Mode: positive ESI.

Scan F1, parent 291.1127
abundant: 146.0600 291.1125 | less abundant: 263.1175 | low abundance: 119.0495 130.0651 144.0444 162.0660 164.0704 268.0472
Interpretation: Composition C18H15N2O2+; not identified further. Eluted at 224 s.
Fragment ions: 119.0495 C8H7O+; 130.0651 C9H8N+; 144.0444 C9H6NO+; 146.0600 C9H8NO+; 164.0704 C9H10NO2+; 263.1175 C17H15N2O+; 291.1125 precursor

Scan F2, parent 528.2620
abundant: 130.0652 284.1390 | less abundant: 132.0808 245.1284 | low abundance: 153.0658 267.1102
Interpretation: Composition C30H34N5O4+; not identified further. Class: Carboxylic acids and derivatives. Eluted at 230 s.
Fragment ions: 130.0652 C9H8N+; 132.0808 C9H10N+; 153.0658 C7H9N2O2+; 245.1284 C14H17N2O2+; 267.1102 C11H15N4O4+; 284.1390 C16H18N3O2+

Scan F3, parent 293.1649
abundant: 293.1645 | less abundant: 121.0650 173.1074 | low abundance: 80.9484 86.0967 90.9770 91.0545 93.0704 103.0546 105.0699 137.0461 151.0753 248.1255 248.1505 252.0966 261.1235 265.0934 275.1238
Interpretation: Composition C19H21N2O+; not identified further. Eluted at 235 s.
Fragment ions: 86.0967 C5H12N+; 91.0545 C7H7+; 93.0704 C7H9+; 103.0546 C8H7+; 105.0699 C8H9+; 121.0650 C8H9O+; 173.1074 C11H13N2+; 293.1645 precursor

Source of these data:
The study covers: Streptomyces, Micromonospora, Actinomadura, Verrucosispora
Mass spectrometer: Q Exactive
Study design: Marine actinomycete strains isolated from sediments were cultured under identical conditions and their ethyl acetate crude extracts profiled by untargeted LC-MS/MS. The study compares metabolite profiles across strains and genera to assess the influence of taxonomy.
Extract: ethyl acetate
Time: 7 days
Strain: PTE-029
Method: Q Exactive, C18, positive mode
Medium: medium A1
Material: bacterial culture crude extract
Study: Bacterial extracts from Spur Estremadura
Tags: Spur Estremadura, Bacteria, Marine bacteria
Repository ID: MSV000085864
